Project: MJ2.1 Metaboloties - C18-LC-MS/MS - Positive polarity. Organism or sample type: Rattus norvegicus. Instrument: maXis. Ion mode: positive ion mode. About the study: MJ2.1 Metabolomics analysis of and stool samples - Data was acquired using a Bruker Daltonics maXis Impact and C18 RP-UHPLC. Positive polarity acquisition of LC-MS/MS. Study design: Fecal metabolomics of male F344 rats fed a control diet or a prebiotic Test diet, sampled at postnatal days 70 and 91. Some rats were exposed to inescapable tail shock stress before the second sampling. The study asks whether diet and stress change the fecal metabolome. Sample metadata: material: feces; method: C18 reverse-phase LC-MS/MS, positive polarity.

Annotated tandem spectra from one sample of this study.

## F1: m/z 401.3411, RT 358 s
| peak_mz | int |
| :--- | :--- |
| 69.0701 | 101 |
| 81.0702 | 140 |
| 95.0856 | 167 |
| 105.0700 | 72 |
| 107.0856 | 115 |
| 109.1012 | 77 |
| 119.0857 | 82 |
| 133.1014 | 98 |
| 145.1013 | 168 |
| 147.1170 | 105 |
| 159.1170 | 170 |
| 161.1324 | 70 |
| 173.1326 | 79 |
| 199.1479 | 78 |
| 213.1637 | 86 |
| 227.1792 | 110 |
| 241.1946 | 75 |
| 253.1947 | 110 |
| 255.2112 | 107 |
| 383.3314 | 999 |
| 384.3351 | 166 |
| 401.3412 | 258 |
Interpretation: Ion formula C27H45O2+; adduct and structure open. Likely class: Steroids and steroid derivatives. Confidence 1.00.
Peaks:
- 69.0701 C5H9+
- 81.0702 C6H9+
- 95.0856 C7H11+
- 105.0700 C8H9+
- 107.0856 C8H11+
- 109.1012 C8H13+
- 119.0857 C9H11+
- 133.1014 C10H13+
- 145.1013 C11H13+
- 147.1170 C11H15+
- 159.1170 C12H15+
- 161.1324 C12H17+
- 173.1326 C13H17+
- 199.1479 C15H19+
- 213.1637 C16H21+
- 227.1792 C17H23+
- 241.1946 C18H25+
- 255.2112 C19H27+
- 383.3314 C27H43O+ (H2O lost)
- 401.3412 C27H45O2+ (precursor)

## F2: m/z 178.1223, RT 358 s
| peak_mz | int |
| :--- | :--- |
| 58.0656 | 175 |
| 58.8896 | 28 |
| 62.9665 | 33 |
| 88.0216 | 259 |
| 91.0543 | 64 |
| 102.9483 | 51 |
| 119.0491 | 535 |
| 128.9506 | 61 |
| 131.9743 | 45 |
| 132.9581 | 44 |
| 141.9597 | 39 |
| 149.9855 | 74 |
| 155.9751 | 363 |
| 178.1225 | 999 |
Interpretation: Ion formula C11H16NO+; adduct and structure open. Confidence 1.00.
Candidates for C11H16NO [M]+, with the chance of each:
- trimethyl(phenacyl)azanium, C[N+](C)(C)CC(=O)c1ccccc1 (0.23)
- (3-formylphenyl)methyl-trimethylazanium, C[N+](C)(C)Cc1cccc(C=O)c1 (0.18)
- (2-formylphenyl)methyl-trimethylazanium, C[N+](C)(C)Cc1ccccc1C=O (0.17)
- (4-formylphenyl)methyl-trimethylazanium, C[N+](C)(C)Cc1ccc(C=O)cc1 (0.04)
- something else (0.38)
Peaks:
- 58.0656 C3H8N+
- 91.0543 C7H7+ (C4H9NO lost)
- 119.0491 C8H7O+ (C3H9N lost)
- 178.1225 C11H16NO+ (precursor)

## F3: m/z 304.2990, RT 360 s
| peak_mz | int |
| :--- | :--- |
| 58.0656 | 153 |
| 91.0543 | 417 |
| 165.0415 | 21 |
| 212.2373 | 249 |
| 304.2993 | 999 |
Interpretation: [M]+ of C21H38N: Benzododecinium, CCCCCCCCCCCC[N+](C)(C)Cc1ccccc1, or an isomer much like it. Likely class: Benzene and substituted derivatives. Confidence 0.97.
Candidates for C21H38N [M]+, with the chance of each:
- Benzododecinium, CCCCCCCCCCCC[N+](C)(C)Cc1ccccc1 (0.97)
- something else (0.03)
Peaks:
- 58.0656 C3H8N+
- 91.0543 C7H7+
- 212.2373 C14H30N+ (C7H8 lost)
- 304.2993 C21H38N+ (precursor)

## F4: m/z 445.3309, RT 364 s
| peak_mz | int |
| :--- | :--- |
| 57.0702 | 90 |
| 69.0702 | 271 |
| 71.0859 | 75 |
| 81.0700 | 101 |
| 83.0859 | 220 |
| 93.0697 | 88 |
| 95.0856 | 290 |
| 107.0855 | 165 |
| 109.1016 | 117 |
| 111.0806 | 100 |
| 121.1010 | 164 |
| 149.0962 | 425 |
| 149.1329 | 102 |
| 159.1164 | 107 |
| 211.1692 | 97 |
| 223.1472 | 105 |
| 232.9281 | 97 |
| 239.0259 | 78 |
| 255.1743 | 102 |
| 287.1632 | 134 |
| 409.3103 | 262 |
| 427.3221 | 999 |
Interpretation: Ion formula C28H45O4+; adduct and structure open. Confidence 0.98.
Peaks:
- 57.0702 C4H9+
- 69.0702 C5H9+
- 71.0859 C5H11+
- 81.0700 C6H9+
- 83.0859 C6H11+
- 93.0697 C7H9+
- 95.0856 C7H11+
- 107.0855 C8H11+
- 109.1016 C8H13+
- 111.0806 C7H11O+
- 121.1010 C9H13+
- 149.0962 C10H13O+
- 149.1329 C11H17+
- 159.1164 C12H15+
- 211.1692 C13H23O2+
- 223.1472 C17H19+
- 255.1743 C18H23O+
- 287.1632 C18H23O3+
- 409.3103 C28H41O2+ (2 H2O lost)
- 427.3221 C28H43O3+ (H2O lost)

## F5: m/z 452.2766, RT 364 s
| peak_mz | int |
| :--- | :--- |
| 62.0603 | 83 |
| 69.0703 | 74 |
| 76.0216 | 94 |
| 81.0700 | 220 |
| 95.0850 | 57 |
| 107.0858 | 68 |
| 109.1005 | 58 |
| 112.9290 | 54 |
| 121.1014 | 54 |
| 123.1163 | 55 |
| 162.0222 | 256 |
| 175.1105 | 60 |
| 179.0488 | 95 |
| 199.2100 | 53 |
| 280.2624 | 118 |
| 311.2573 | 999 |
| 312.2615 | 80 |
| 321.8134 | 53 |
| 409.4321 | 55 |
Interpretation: Lipid: LPE 16:1 (C21H42NO7P, [M+H]+).
Peaks:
- 62.0603 C2H8NO+
- 69.0703 C5H9+
- 81.0700 C6H9+
- 95.0850 C7H11+
- 107.0858 C8H11+
- 109.1005 C8H13+
- 121.1014 C9H13+
- 123.1163 C9H15+
- 179.0488 C13H7O+
- 280.2624 C18H34NO+
- 311.2573 C19H35O3+

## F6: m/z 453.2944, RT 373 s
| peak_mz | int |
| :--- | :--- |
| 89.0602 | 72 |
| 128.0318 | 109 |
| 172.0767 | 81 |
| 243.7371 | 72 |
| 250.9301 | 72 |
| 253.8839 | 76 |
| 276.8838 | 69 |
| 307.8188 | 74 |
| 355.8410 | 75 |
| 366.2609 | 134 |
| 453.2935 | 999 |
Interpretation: Unassigned.

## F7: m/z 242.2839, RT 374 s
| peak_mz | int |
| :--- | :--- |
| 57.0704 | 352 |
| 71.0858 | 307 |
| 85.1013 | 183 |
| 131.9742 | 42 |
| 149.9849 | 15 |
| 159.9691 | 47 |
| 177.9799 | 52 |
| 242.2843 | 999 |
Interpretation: Ion formula C16H36N+; adduct and structure open. Confidence 1.00.
Peaks:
- 57.0704 C4H9+
- 71.0858 C5H11+
- 85.1013 C6H13+
- 242.2843 C16H36N+ (precursor)

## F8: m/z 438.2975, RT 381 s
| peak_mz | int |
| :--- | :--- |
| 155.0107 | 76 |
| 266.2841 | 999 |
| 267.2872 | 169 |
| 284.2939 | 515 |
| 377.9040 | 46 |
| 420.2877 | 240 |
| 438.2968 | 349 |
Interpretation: Lipid LPE O-16:1 (C21H44NO6P, [M+H]+); chains and positions are not fixed. Confidence 0.92.
Peaks:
- 155.0107 C3H8O5P+
- 266.2841 C18H36N+
- 284.2939 C18H38NO+
- 420.2877 C21H43NO5P+ (H2O lost)
- 438.2968 C21H45NO6P+ (precursor)

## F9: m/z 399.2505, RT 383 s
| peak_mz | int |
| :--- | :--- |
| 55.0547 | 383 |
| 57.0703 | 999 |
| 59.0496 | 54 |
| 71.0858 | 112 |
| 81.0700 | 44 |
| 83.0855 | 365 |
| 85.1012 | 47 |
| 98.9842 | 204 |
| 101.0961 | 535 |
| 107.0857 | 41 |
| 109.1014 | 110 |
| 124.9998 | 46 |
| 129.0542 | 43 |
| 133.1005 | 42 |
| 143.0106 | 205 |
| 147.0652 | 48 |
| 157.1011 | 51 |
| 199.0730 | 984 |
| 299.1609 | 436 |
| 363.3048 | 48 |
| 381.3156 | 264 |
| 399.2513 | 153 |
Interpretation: Tri(butoxyethyl)phosphate, CCCCOCCOP(=O)(OCCOCCCC)OCCOCCCC; C18H39O7P, [M+H]+. No standard was run. Confidence 0.95.
Candidates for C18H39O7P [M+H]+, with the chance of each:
- Tri(butoxyethyl)phosphate, CCCCOCCOP(=O)(OCCOCCCC)OCCOCCCC (0.95)
- something else (0.05)
Peaks:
- 55.0547 C4H7+
- 57.0703 C4H9+ (piece *CCCC)
- 59.0496 C3H7O+
- 71.0858 C5H11+
- 81.0700 C6H9+
- 83.0855 C6H11+
- 85.1012 C6H13+
- 98.9842 H4O4P+
- 101.0961 C6H13O+ (piece *CCOCCCC)
- 107.0857 C8H11+
- 109.1014 C8H13+
- 124.9998 C2H6O4P+
- 129.0542 C6H9O3+
- 133.1005 C10H13+
- 143.0106 C2H8O5P+
- 147.0652 C6H11O4+
- 157.1011 C12H13+
- 199.0730 C6H16O5P+
- 299.1609 C12H28O6P+ (piece *OP(=O)(OCCOCCCC)OCCOCCCC)
- 399.2513 C18H40O7P+ (precursor)

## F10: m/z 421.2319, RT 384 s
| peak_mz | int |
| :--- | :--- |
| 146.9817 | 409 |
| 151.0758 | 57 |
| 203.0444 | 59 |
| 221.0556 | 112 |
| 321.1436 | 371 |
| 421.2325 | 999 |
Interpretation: Ion C18H39NaO7P+, likely [M+Na]+ of C18H39O7P; structure open. Confidence 1.00.
Candidates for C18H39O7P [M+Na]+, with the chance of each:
- Tri(butoxyethyl)phosphate, CCCCOCCOP(=O)(OCCOCCCC)OCCOCCCC (0.17)
- something else (0.83)
Peaks:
- 146.9817 C2H5NaO4P+
- 151.0758 C9H11O2+
- 203.0444 C6H13NaO4P+
- 221.0556 C6H15NaO5P+
- 321.1436 C12H27NaO6P+
- 421.2325 C18H39NaO7P+ (precursor)

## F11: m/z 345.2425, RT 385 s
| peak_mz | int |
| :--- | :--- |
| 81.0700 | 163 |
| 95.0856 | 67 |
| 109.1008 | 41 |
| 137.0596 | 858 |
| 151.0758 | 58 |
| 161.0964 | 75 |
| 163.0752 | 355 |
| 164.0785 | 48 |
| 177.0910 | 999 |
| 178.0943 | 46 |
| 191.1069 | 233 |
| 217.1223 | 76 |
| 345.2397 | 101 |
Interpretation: Ion formula C22H33O3+; adduct and structure open. Confidence 1.00.
Peaks:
- 81.0700 C6H9+
- 95.0856 C7H11+
- 109.1008 C8H13+
- 137.0596 C8H9O2+
- 151.0758 C9H11O2+
- 161.0964 C11H13O+
- 163.0752 C10H11O2+
- 177.0910 C11H13O2+
- 191.1069 C12H15O2+
- 217.1223 C14H17O2+
- 345.2397 C22H33O3+ (precursor)

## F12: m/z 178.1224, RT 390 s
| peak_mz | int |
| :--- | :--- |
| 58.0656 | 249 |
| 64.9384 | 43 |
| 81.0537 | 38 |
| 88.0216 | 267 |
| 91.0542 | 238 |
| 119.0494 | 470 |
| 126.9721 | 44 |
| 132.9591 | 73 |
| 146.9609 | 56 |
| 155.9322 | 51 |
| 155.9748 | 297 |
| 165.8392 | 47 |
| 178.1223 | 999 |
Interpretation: Ion formula C11H16NO+; adduct and structure open. Confidence 1.00.
Candidates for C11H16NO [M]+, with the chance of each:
- trimethyl(phenacyl)azanium, C[N+](C)(C)CC(=O)c1ccccc1 (0.23)
- (3-formylphenyl)methyl-trimethylazanium, C[N+](C)(C)Cc1cccc(C=O)c1 (0.18)
- (2-formylphenyl)methyl-trimethylazanium, C[N+](C)(C)Cc1ccccc1C=O (0.17)
- (4-formylphenyl)methyl-trimethylazanium, C[N+](C)(C)Cc1ccc(C=O)cc1 (0.04)
- something else (0.38)
Peaks:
- 58.0656 C3H8N+
- 91.0542 C7H7+ (C4H9NO lost)
- 119.0494 C8H7O+ (C3H9N lost)
- 178.1223 C11H16NO+ (precursor)
